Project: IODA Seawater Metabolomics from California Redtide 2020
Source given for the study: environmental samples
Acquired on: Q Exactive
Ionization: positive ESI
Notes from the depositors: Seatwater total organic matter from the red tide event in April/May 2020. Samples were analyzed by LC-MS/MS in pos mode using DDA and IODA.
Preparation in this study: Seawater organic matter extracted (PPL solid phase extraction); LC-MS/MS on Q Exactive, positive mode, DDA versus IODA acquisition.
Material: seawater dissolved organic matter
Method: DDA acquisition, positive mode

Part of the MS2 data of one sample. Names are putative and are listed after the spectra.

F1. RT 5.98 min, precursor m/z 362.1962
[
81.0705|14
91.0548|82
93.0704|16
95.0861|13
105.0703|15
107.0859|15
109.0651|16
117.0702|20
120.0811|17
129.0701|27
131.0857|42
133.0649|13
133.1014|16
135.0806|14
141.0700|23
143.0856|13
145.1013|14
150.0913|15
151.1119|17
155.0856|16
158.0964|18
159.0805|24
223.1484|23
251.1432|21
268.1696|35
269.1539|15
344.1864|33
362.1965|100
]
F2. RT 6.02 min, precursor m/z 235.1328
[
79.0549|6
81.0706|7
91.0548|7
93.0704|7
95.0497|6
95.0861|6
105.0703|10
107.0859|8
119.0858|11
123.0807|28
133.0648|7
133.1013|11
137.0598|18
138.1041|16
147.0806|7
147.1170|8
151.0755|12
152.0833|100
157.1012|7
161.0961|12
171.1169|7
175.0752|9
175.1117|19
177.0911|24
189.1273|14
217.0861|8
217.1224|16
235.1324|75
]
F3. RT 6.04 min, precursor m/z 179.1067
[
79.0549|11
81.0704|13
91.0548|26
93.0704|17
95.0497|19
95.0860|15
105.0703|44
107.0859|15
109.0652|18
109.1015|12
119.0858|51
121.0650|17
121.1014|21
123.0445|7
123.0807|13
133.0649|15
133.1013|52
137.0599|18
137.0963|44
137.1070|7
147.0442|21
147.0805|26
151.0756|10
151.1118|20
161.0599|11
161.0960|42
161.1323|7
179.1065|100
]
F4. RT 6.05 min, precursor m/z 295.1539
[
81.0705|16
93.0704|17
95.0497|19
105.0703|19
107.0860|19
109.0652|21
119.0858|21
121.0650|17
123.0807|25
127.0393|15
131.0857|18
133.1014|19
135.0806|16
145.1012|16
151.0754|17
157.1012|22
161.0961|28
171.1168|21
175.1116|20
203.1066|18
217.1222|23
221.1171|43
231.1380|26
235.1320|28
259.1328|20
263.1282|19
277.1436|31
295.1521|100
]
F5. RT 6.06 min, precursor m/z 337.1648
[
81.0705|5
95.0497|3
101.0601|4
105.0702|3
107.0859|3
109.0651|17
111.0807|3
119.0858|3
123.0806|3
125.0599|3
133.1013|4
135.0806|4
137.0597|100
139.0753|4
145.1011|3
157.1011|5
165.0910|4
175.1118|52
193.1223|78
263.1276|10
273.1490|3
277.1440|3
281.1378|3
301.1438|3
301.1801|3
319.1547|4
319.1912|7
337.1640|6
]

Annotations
F1 (362.1962): Ion formula C20H28NO5+; adduct and structure open.
Peaks: 81.0705 C6H9+; 91.0548 C7H7+; 93.0704 C7H9+; 95.0861 C7H11+; 105.0703 C8H9+; 107.0859 C8H11+; 109.0651 C7H9O+; 117.0702 C9H9+; 120.0811 C8H10N+; 129.0701 C10H9+; 133.0649 C9H9O+; 141.0700 C11H9+; 143.0856 C11H11+; 150.0913 C9H12NO+; 151.1119 C10H15O+; 155.0856 C12H11+; 158.0964 C11H12N+; 159.0805 C11H11O+; 223.1484 C17H19+; 251.1432 C18H19O+; 268.1696 C18H22NO+; 269.1539 C18H21O2+; 344.1864 C20H26NO4+; 362.1965 C20H28NO5+ precursor
F2 (235.1328): Ion formula C14H19O3+; adduct and structure open. May be an in-source fragment of F4.
Peaks: 79.0549 C6H7+; 81.0706 C6H9+; 91.0548 C7H7+; 93.0704 C7H9+; 95.0497 C6H7O+; 95.0861 C7H11+; 105.0703 C8H9+; 107.0859 C8H11+; 119.0858 C9H11+; 133.0648 C9H9O+; 137.0598 C8H9O2+; 147.0806 C10H11O+; 147.1170 C11H15+; 151.0755 C9H11O2+; 152.0833 C9H12O2+•; 157.1012 C12H13+; 161.0961 C11H13O+; 171.1169 C13H15+; 175.0752 C11H11O2+; 175.1117 C12H15O+; 177.0911 C11H13O2+; 189.1273 C13H17O+; 217.1224 C14H17O2+; 235.1324 C14H19O3+ precursor
F3 (179.1067): Ion formula C11H15O2+; adduct and structure open.
Peaks: 79.0549 C6H7+; 81.0704 C6H9+; 91.0548 C7H7+; 93.0704 C7H9+; 95.0497 C6H7O+; 95.0860 C7H11+; 105.0703 C8H9+; 107.0859 C8H11+; 109.0652 C7H9O+; 109.1015 C8H13+; 119.0858 C9H11+; 121.0650 C8H9O+; 123.0445 C7H7O2+; 133.0649 C9H9O+; 137.0599 C8H9O2+; 137.0963 C9H13O+; 147.0805 C10H11O+; 151.0756 C9H11O2+; 151.1118 C10H15O+; 161.0960 C11H13O+; 179.1065 C11H15O2+ precursor
F4 (295.1539): No confident match or formula.
F5 (337.1648): C18H25O6+; most likely C18H24O6 as [M+H]+. No structure assigned.
Peaks: 81.0705 C6H9+; 109.0651 C7H9O+; 137.0597 C8H9O2+; 139.0753 C8H11O2+; 157.1011 C12H13+; 165.0910 C10H13O2+; 175.1118 C12H15O+; 193.1223 C12H17O2+; 263.1276 C15H19O4+; 337.1640 C18H25O6+ precursor
